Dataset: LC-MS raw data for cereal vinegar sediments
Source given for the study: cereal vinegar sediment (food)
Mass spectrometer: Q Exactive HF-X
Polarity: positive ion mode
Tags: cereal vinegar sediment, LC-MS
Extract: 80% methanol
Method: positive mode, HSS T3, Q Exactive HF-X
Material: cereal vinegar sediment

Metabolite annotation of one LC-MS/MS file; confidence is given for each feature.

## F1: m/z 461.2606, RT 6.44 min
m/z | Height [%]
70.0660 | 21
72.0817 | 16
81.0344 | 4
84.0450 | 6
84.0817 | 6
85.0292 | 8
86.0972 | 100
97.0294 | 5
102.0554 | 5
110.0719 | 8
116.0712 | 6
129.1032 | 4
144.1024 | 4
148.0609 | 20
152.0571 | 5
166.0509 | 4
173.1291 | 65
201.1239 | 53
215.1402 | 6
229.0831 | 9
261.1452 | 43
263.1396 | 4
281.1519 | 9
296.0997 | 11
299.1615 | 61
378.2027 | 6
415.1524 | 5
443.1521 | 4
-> Ion C20H37N4O8+, likely [M+H]+ of C20H36N4O8; structure open.
Peaks: 299.1615: C14H23N2O5+; 261.1452: C11H21N2O5+; 229.0831: C9H13N2O5+; 215.1402: C10H19N2O3+; 201.1239: C9H17N2O3+; 173.1291: C8H17N2O2+; 148.0609: C5H10NO4+; 144.1024: C7H14NO2+; 116.0712: C5H10NO2+; 110.0719: C5H8N3+; 102.0554: C4H8NO2+; 97.0294: C5H5O2+; 86.0972: C5H12N+; 85.0292: C4H5O2+; 84.0817: C5H10N+; 84.0450: C4H6NO+; 72.0817: C4H10N+; 70.0660: C4H8N+

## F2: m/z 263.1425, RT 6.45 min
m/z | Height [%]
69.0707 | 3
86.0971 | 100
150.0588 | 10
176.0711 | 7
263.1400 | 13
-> Composition C11H23N2O3S+; not identified further.
Peaks: 150.0588: C5H12NO2S+; 86.0971: C5H12N+

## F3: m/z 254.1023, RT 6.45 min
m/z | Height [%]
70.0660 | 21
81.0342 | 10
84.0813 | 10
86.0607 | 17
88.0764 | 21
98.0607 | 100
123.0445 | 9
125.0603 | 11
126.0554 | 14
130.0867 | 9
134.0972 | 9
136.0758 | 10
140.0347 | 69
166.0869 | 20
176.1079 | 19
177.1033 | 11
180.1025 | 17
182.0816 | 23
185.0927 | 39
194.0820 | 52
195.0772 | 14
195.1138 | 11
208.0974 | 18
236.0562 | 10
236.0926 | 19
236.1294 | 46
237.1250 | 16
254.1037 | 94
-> Ion C12H16NO5+, likely [M+H]+ of C12H15NO5; structure open.
Peaks: 254.1037: C12H16NO5+ precursor; 236.0926: C12H14NO4+; 208.0974: C11H14NO3+; 194.0820: C10H12NO3+; 182.0816: C9H12NO3+; 180.1025: C10H14NO2+; 176.1079: C11H14NO+; 166.0869: C9H12NO2+; 140.0347: C6H6NO3+; 136.0758: C8H10NO+; 134.0972: C9H12N+; 130.0867: C6H12NO2+; 126.0554: C6H8NO2+; 125.0603: C7H9O2+; 123.0445: C7H7O2+; 98.0607: C5H8NO+; 88.0764: C4H10NO+; 86.0607: C4H8NO+; 84.0813: C5H10N+; 81.0342: C5H5O+; 70.0660: C4H8N+

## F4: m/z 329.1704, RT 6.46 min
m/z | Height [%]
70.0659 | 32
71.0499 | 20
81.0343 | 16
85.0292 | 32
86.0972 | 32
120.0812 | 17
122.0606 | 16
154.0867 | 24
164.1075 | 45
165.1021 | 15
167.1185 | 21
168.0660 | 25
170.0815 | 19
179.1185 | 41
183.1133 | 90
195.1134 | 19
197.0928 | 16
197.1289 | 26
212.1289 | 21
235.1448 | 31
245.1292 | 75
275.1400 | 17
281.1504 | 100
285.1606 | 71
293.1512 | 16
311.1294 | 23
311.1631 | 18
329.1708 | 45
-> Ion C15H25N2O6+, likely [M+H]+ of C15H24N2O6; structure open.
Peaks: 329.1708: C15H25N2O6+ precursor; 293.1512: C15H21N2O4+; 281.1504: C14H21N2O4+; 275.1400: C15H19N2O3+; 245.1292: C14H17N2O2+; 235.1448: C13H19N2O2+; 212.1289: C11H18NO3+; 197.1289: C10H17N2O2+; 197.0928: C9H13N2O3+; 195.1134: C10H15N2O2+; 183.1133: C9H15N2O2+; 179.1185: C10H15N2O+; 170.0815: C8H12NO3+; 168.0660: C8H10NO3+; 167.1185: C9H15N2O+; 165.1021: C9H13N2O+; 164.1075: C10H14NO+; 154.0867: C8H12NO2+; 122.0606: C7H8NO+; 120.0812: C8H10N+; 86.0972: C5H12N+; 85.0292: C4H5O2+; 81.0343: C5H5O+; 71.0499: C4H7O+; 70.0659: C4H8N+

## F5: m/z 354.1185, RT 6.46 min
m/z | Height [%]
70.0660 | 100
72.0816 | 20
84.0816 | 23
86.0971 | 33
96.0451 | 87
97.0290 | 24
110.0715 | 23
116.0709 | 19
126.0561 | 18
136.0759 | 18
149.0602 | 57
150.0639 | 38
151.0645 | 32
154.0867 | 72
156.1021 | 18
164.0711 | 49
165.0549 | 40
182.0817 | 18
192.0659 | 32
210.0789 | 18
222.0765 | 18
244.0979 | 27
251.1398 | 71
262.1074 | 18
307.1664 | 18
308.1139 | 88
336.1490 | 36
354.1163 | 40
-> Composition C16H20NO8+; not identified further.
Peaks: 354.1163: C16H20NO8+ precursor; 308.1139: C15H18NO6+; 244.0979: C14H14NO3+; 222.0765: C11H12NO4+; 192.0659: C10H10NO3+; 182.0817: C9H12NO3+; 165.0549: C9H9O3+; 164.0711: C9H10NO2+; 156.1021: C8H14NO2+; 154.0867: C8H12NO2+; 149.0602: C9H9O2+; 136.0759: C8H10NO+; 126.0561: C6H8NO2+; 116.0709: C5H10NO2+; 97.0290: C5H5O2+; 96.0451: C5H6NO+; 86.0971: C5H12N+; 84.0816: C5H10N+; 72.0816: C4H10N+; 70.0660: C4H8N+

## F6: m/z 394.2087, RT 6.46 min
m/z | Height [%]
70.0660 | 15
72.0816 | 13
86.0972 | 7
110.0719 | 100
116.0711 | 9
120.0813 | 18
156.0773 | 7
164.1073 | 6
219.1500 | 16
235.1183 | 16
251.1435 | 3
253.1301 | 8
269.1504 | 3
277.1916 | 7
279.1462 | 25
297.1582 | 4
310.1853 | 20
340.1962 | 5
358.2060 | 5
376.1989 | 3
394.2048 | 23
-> Ion C18H28N5O5+, likely [M+H]+ of C18H27N5O5; structure open.
Peaks: 279.1462: C13H19N4O3+; 277.1916: C16H25N2O2+; 253.1301: C11H17N4O3+; 219.1500: C13H19N2O+; 164.1073: C10H14NO+; 156.0773: C6H10N3O2+; 120.0813: C8H10N+; 116.0711: C5H10NO2+; 110.0719: C5H8N3+; 86.0972: C5H12N+; 72.0816: C4H10N+; 70.0660: C4H8N+

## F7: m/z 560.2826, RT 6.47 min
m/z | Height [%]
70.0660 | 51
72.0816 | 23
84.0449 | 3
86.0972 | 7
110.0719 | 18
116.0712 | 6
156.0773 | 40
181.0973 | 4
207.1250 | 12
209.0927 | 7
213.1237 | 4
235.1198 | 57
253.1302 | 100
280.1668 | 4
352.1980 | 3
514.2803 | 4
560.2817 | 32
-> Ion C26H38N7O7+, likely [M+H]+ of C26H37N7O7; structure open.
Peaks: 560.2817: C26H38N7O7+ precursor; 514.2803: C25H36N7O5+; 235.1198: C11H15N4O2+; 213.1237: C10H17N2O3+; 209.0927: C10H13N2O3+; 207.1250: C10H15N4O+; 156.0773: C6H10N3O2+; 116.0712: C5H10NO2+; 110.0719: C5H8N3+; 86.0972: C5H12N+; 72.0816: C4H10N+; 70.0660: C4H8N+

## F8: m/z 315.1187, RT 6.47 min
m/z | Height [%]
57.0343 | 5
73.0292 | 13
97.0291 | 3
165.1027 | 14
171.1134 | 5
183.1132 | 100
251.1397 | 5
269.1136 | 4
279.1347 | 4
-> Ion C13H19N2O7+, likely [M+H]+ of C13H18N2O7; structure open.
Peaks: 183.1132: C9H15N2O2+; 171.1134: C8H15N2O2+; 165.1027: C9H13N2O+; 73.0292: C3H5O2+; 57.0343: C3H5O+
Possible structures for C13H18N2O7 [M+H]+ (probability): 2-(4-ethoxy-2-nitroanilino)oxane-3,4,5-triol, CCOc1ccc(NC2OCC(O)C(O)C2O)c([N+](=O)[O-])c1: 28%; not listed: 72%

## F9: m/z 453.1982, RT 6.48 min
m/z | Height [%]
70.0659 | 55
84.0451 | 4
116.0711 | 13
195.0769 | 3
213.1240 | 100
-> Composition C20H29N4O8+; not identified further.
Peaks: 213.1240: C10H17N2O3+; 116.0711: C5H10NO2+; 70.0659: C4H8N+

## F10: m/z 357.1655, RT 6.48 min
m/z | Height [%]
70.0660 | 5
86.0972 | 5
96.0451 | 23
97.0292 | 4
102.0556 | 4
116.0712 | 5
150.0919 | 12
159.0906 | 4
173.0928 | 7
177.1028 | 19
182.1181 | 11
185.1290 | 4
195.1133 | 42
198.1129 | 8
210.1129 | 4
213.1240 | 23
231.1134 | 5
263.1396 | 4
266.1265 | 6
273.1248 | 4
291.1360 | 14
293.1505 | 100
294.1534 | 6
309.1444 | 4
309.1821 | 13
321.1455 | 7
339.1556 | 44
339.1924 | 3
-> Composition C16H25N2O7+; not identified further.
Peaks: 339.1556: C16H23N2O6+; 321.1455: C16H21N2O5+; 293.1505: C15H21N2O4+; 291.1360: C15H19N2O4+; 263.1396: C14H19N2O3+; 231.1134: C13H15N2O2+; 213.1240: C10H17N2O3+; 198.1129: C10H16NO3+; 195.1133: C10H15N2O2+; 182.1181: C10H16NO2+; 177.1028: C10H13N2O+; 173.0928: C7H13N2O3+; 150.0919: C9H12NO+; 116.0712: C5H10NO2+; 102.0556: C4H8NO2+; 96.0451: C5H6NO+; 86.0972: C5H12N+; 70.0660: C4H8N+

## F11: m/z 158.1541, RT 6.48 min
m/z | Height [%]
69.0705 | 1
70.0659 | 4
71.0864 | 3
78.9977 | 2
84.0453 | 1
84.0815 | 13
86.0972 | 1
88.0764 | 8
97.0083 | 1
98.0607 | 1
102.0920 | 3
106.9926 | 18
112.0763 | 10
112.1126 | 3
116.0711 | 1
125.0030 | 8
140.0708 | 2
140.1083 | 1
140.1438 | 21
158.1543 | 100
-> Ion C9H20NO+, likely [M+H]+ of C9H19NO; structure open.
Peaks: 158.1543: C9H20NO+ precursor; 140.1438: C9H18N+; 112.1126: C7H14N+; 102.0920: C5H12NO+; 88.0764: C4H10NO+; 84.0815: C5H10N+; 71.0864: C5H11+; 70.0659: C4H8N+

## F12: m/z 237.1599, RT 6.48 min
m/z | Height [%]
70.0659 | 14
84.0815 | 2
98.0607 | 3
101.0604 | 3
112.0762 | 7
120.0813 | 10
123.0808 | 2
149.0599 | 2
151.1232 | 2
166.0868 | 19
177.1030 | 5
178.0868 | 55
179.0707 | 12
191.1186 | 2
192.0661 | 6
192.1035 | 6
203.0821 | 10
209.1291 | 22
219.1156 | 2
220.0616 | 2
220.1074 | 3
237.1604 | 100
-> Composition C13H21N2O2+; not identified further.
Peaks: 237.1604: C13H21N2O2+ precursor; 209.1291: C11H17N2O2+; 192.1035: C11H14NO2+; 178.0868: C10H12NO2+; 177.1030: C10H13N2O+; 166.0868: C9H12NO2+; 151.1232: C9H15N2+; 120.0813: C8H10N+; 112.0762: C6H10NO+; 101.0604: C5H9O2+; 98.0607: C5H8NO+; 70.0659: C4H8N+
